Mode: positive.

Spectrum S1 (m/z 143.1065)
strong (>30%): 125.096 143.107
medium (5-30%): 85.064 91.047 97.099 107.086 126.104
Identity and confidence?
Ion C8H15O2+, likely [M+H]+ of C8H14O2; structure open. (p = 0.95). Observed at 80 s.
Peaks:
m/z 85.064 C5H9O+
m/z 97.099 C7H13+
m/z 107.086 C8H11+
m/z 125.096 C8H13O+
m/z 143.107 C8H15O2+ (precursor)
Possible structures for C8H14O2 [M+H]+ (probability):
CCCC1CCCC(=O)O1 (24%)
gamma-Octanolactone, CCCCC1CCC(=O)O1 (12%)
something else (64%)

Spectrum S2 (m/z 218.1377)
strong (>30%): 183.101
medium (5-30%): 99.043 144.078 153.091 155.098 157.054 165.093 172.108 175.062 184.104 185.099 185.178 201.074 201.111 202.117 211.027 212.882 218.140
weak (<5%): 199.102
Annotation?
Ion C10H20NO4+, likely [M+NH4]+ of C10H16O4; structure open. (p = 0.93). Observed at 116 s.
Peaks:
m/z 99.043 C5H7O2+
m/z 153.091 C9H13O2+
m/z 165.093 C10H13O2+
m/z 183.101 C10H15O3+
m/z 201.111 C10H17O4+
m/z 218.140 C10H20NO4+ (precursor)
Possible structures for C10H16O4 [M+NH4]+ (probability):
6,9-dioxo-decanoic acid, CC(=O)CCC(=O)CCCCC(=O)O (22%)
something else (78%)

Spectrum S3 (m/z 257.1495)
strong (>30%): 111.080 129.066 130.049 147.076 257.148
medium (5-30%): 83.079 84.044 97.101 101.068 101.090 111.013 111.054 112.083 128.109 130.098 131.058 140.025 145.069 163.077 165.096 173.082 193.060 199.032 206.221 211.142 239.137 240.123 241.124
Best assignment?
Ion formula C12H21N2O4+; adduct and structure open. (p = 1.00). Observed at 118 s.
Peaks:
m/z 84.044 C4H6NO+
m/z 97.101 C7H13+
m/z 111.054 C5H7N2O+
m/z 111.080 C7H11O+
m/z 128.109 C7H14NO+
m/z 129.066 C5H9N2O2+
m/z 130.049 C5H8NO3+
m/z 147.076 C5H11N2O3+
m/z 163.077 C10H11O2+
m/z 173.082 C8H13O4+
m/z 211.142 C11H19N2O2+
m/z 239.137 C12H19N2O3+
m/z 240.123 C12H18NO4+
m/z 257.148 C12H21N2O4+ (precursor)

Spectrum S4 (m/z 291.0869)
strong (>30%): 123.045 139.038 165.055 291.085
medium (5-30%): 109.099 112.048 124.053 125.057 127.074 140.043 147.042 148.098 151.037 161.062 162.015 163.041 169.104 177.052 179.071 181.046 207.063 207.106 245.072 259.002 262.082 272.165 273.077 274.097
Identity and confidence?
Tentative: epicatechin (C15H14O6, [M+H]+), Oc1cc(O)c2c(c1)OC(c1ccc(O)c(O)c1)C(O)C2, or a close isomer. Ambiguous: 3`,4,4`,5,7-Pentahydroxyflavan (Oc1cc(O)c2c(c1)OC(c1ccc(O)c(O)c1)CC2O) fits too. Observed at 122 s.
Peaks:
m/z 123.045 C7H7O2+
m/z 139.038 C7H7O3+
m/z 163.041 C9H7O3+
m/z 165.055 C9H9O3+
m/z 179.071 C10H11O3+
m/z 207.063 C11H11O4+
m/z 273.077 C15H13O5+
m/z 291.085 C15H15O6+ (precursor)

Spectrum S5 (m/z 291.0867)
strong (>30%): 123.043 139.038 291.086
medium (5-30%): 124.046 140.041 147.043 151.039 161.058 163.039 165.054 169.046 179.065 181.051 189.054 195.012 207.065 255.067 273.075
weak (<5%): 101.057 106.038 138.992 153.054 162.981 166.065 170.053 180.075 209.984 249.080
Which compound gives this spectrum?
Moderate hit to epicatechin, Oc1cc(O)c2c(c1)OC(c1ccc(O)c(O)c1)C(O)C2; C15H14O6 as [M+H]+. The formula is firmer than the structure. Ambiguous: 3`,4,4`,5,7-Pentahydroxyflavan (Oc1cc(O)c2c(c1)OC(c1ccc(O)c(O)c1)CC2O) fits too. Observed at 124 s.
Peaks:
m/z 123.043 C7H7O2+
m/z 139.038 C7H7O3+
m/z 147.043 C9H7O2+
m/z 151.039 C8H7O3+
m/z 153.054 C8H9O3+
m/z 161.058 C10H9O2+
m/z 163.039 C9H7O3+
m/z 165.054 C9H9O3+
m/z 181.051 C9H9O4+
m/z 189.054 C11H9O3+
m/z 207.065 C11H11O4+
m/z 273.075 C15H13O5+
m/z 291.086 C15H15O6+ (precursor)

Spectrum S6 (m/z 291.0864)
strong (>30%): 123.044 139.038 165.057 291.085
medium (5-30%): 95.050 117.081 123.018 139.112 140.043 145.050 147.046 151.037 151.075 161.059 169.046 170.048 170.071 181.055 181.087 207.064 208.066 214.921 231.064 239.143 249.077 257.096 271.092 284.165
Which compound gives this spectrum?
Ion C15H15O6+, likely [M+H]+ of C15H14O6; structure open. (p = 0.90). Observed at 125 s.
Peaks:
m/z 95.050 C6H7O+
m/z 123.044 C7H7O2+
m/z 139.038 C7H7O3+
m/z 145.050 C6H9O4+
m/z 151.075 C9H11O2+
m/z 161.059 C10H9O2+
m/z 165.057 C9H9O3+
m/z 207.064 C11H11O4+
m/z 231.064 C13H11O4+
m/z 249.077 C13H13O5+
m/z 291.085 C15H15O6+ (precursor)
Possible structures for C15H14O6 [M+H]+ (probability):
epicatechin, Oc1cc(O)c2c(c1)OC(c1ccc(O)c(O)c1)C(O)C2 (32%)
O=C1C=CC(C2Oc3cc(O)cc(O)c3CC2O)CC1=O (10%)
2-(2,3-dihydroxyphenyl)-3,4-dihydro-2H-chromene-3,5,7-triol, Oc1cc(O)c2c(c1)OC(c1cccc(O)c1O)C(O)C2 (10%)
Oc1cc(C2Oc3cccc(O)c3CC2O)cc(O)c1O (5%)
something else (43%)

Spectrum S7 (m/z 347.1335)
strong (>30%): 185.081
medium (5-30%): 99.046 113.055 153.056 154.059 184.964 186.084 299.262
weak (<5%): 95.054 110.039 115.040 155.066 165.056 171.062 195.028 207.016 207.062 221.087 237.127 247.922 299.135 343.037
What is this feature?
Ion C15H23O9+, likely [M+H]+ of C15H22O9; structure open. (p = 0.93). Observed at 130 s.
Peaks:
m/z 99.046 C5H7O2+
m/z 115.040 C5H7O3+
m/z 153.056 C8H9O3+
m/z 165.056 C9H9O3+
m/z 185.081 C9H13O4+

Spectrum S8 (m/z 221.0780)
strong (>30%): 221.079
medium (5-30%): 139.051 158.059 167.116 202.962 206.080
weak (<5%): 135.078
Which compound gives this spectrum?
Ion formula C10H14NaO4+; adduct and structure open. Another ion of the same compound would help confirm this. (p = 0.93). Observed at 134 s.
Peaks:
m/z 135.078 C7H12NaO+
m/z 221.079 C10H14NaO4+ (precursor)

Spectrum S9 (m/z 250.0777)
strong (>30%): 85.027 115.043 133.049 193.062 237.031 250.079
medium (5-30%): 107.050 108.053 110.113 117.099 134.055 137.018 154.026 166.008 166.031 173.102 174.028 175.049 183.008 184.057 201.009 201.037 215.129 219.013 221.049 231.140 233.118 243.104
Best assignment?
Unknown. Observed at 155 s.

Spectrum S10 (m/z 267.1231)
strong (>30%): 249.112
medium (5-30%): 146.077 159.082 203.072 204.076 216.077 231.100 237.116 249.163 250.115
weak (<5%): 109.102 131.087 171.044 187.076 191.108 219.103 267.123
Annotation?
Ion C14H19O5+, likely [M+H]+ of C14H18O5; structure open. (p = 0.90). Observed at 165 s.
Peaks:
m/z 109.102 C8H13+
m/z 131.087 C10H11+
m/z 159.082 C11H11O+
m/z 171.044 C11H7O2+
m/z 187.076 C12H11O2+
m/z 191.108 C12H15O2+
m/z 203.072 C12H11O3+
m/z 219.103 C13H15O3+
m/z 231.100 C14H15O3+
m/z 249.112 C14H17O4+
m/z 267.123 C14H19O5+ (precursor)

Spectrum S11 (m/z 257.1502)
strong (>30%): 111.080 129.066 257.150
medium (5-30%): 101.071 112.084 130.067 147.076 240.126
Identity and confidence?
Ion formula C12H21N2O4+; adduct and structure open. Class: Carboxylic acids and derivatives. (p = 1.00). Observed at 169 s.
Peaks:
m/z 101.071 C4H9N2O+
m/z 111.080 C7H11O+
m/z 129.066 C5H9N2O2+
m/z 147.076 C5H11N2O3+
m/z 240.126 C12H18NO4+
m/z 257.150 C12H21N2O4+ (precursor)

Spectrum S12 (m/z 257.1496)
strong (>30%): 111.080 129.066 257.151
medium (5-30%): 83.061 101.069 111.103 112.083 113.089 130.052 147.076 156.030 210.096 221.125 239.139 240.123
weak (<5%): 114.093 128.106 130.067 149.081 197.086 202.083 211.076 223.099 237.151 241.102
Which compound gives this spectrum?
Ion formula C12H21N2O4+; adduct and structure open. Class: Carboxylic acids and derivatives. (p = 1.00). Observed at 170 s.
Peaks:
m/z 83.061 C4H7N2+
m/z 101.069 C4H9N2O+
m/z 111.080 C7H11O+
m/z 114.093 C6H12NO+
m/z 128.106 C7H14NO+
m/z 129.066 C5H9N2O2+
m/z 147.076 C5H11N2O3+
m/z 156.030 C6H6NO4+
m/z 239.139 C12H19N2O3+
m/z 240.123 C12H18NO4+
m/z 257.151 C12H21N2O4+ (precursor)

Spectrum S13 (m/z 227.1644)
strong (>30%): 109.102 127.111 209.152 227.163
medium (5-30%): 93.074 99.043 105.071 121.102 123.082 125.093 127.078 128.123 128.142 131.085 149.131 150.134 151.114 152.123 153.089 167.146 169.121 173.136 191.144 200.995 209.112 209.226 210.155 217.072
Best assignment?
Ion C13H23O3+, likely [M+H]+ of C13H22O3; structure open. (p = 0.92). Observed at 179 s.
Peaks:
m/z 99.043 C5H7O2+
m/z 105.071 C8H9+
m/z 109.102 C8H13+
m/z 121.102 C9H13+
m/z 123.082 C8H11O+
m/z 127.111 C8H15O+
m/z 131.085 C10H11+
m/z 149.131 C11H17+
m/z 151.114 C10H15O+
m/z 169.121 C10H17O2+
m/z 191.144 C13H19O+
m/z 209.152 C13H21O2+
m/z 227.163 C13H23O3+ (precursor)

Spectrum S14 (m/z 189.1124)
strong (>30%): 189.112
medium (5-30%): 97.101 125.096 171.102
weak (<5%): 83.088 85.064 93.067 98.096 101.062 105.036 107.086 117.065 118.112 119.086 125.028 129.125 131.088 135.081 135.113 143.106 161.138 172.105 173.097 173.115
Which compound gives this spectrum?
Formula C9H16O4, ion [M+H]+. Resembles Azelaic acid (O=C(O)CCCCCCCC(=O)O) but not peak for peak; possibly an isomer. In shorthand, FA 9:1;O2. Observed at 187 s.
Peaks:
m/z 97.101 C7H13+
m/z 107.086 C8H11+
m/z 125.096 C8H13O+
m/z 135.081 C9H11O+
m/z 143.106 C8H15O2+
m/z 171.102 C9H15O3+
m/z 189.112 C9H17O4+ (precursor)

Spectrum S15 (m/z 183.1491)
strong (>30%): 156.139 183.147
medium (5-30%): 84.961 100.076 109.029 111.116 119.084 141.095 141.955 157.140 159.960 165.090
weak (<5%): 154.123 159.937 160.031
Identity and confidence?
Ion C10H19N2O+, likely [M+H]+ of C10H18N2O; structure open. (p = 0.93). Observed at 196 s.
Peaks:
m/z 100.076 C5H10NO+
m/z 111.116 C8H15+
m/z 119.084 C9H11+
m/z 154.123 C9H16NO+
m/z 156.139 C9H18NO+
m/z 183.147 C10H19N2O+ (precursor)

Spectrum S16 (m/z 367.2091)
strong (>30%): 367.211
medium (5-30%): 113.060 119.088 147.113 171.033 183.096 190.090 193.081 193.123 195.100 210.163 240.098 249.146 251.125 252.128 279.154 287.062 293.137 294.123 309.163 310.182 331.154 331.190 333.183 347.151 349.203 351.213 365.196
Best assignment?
No annotation. Observed at 202 s.

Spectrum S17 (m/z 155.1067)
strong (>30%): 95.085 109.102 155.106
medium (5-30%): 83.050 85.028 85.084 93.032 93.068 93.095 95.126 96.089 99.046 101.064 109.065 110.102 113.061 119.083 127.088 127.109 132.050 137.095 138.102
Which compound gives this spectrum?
Ion C9H15O2+, likely [M+H]+ of C9H14O2; structure open. (p = 0.94). Observed at 213 s.
Peaks:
m/z 83.050 C5H7O+
m/z 85.028 C4H5O2+
m/z 93.032 C6H5O+
m/z 93.068 C7H9+
m/z 95.085 C7H11+
m/z 99.046 C5H7O2+
m/z 109.065 C7H9O+
m/z 109.102 C8H13+
m/z 113.061 C6H9O2+
m/z 137.095 C9H13O+
m/z 155.106 C9H15O2+ (precursor)
Possible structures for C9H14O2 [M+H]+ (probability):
Octahydrocoumarin, trans-(-)-, O=C1CCC2CCCCC2O1 (33%)
5-pent-1-enyloxolan-2-one, CCCC=CC1CCC(=O)O1 (18%)
5-(3-methylbut-1-enyl)oxolan-2-one, CC(C)C=CC1CCC(=O)O1 (5%)
5-(2,2-dimethylcyclopropyl)oxolan-2-one, CC1(C)CC1C1CCC(=O)O1 (3%)
something else (41%)

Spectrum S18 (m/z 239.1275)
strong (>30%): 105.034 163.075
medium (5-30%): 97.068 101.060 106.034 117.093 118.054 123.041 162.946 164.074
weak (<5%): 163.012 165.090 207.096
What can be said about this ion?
Ion C13H19O4+, likely [M+H]+ of C13H18O4; structure open. (p = 0.97). Observed at 242 s.
Peaks:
m/z 101.060 C5H9O2+
m/z 105.034 C7H5O+
m/z 117.093 C6H13O2+
m/z 163.075 C10H11O2+
m/z 165.090 C10H13O2+
Possible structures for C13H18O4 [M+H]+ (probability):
1-(2-hydroxypropoxy)propan-2-yl benzoate, CC(O)COCC(C)OC(=O)c1ccccc1 (30%)
3-(3-hydroxypropoxy)propyl benzoate, O=C(OCCCOCCCO)c1ccccc1 (12%)
2-(2-hydroxypropoxy)propyl benzoate, CC(O)COC(C)COC(=O)c1ccccc1 (6%)
1-(1-hydroxypropan-2-yloxy)propan-2-yl benzoate, CC(CO)OCC(C)OC(=O)c1ccccc1 (6%)
2-(1-hydroxypropan-2-yloxy)propyl benzoate, CC(CO)OC(C)COC(=O)c1ccccc1 (3%)
something else (43%)

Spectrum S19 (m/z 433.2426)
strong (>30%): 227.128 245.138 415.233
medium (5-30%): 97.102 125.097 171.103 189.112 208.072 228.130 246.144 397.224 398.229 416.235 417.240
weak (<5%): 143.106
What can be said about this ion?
Tentative composition C21H37O9+. Observed at 257 s.
Peaks:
m/z 97.102 C7H13+
m/z 125.097 C8H13O+
m/z 143.106 C8H15O2+
m/z 171.103 C9H15O3+
m/z 189.112 C9H17O4+
m/z 227.128 C12H19O4+
m/z 245.138 C12H21O5+
m/z 397.224 C21H33O7+
m/z 415.233 C21H35O8+

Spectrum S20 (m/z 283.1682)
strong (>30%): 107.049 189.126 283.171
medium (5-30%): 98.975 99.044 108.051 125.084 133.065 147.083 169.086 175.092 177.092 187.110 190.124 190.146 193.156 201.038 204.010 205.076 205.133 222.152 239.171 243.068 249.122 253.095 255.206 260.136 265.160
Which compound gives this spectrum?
Ion formula C19H23O2+; adduct and structure open. (p = 0.91). Observed at 260 s.
Peaks:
m/z 99.044 C5H7O2+
m/z 107.049 C7H7O+
m/z 133.065 C9H9O+
m/z 177.092 C11H13O2+
m/z 187.110 C13H15O+
m/z 189.126 C13H17O+
m/z 265.160 C19H21O+
m/z 283.171 C19H23O2+ (precursor)

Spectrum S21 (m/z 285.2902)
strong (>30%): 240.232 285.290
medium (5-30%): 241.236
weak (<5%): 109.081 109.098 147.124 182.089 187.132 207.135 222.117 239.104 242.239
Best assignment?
Ion C17H37N2O+, likely [M+H]+ of C17H36N2O; structure open. (p = 0.91). Observed at 279 s.
Peaks:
m/z 240.232 C15H30NO+
m/z 285.290 C17H37N2O+ (precursor)

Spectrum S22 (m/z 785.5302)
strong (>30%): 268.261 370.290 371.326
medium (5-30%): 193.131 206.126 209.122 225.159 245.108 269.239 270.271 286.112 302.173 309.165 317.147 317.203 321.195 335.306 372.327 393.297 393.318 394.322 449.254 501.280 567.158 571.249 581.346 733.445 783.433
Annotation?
No confident match or formula. Observed at 314 s.

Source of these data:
Study organism: Homo sapiens
Acquired on: maXis
Material: shirt swab
Time: Week 8
Method: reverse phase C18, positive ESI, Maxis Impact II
Data set: Lululemon clothes study
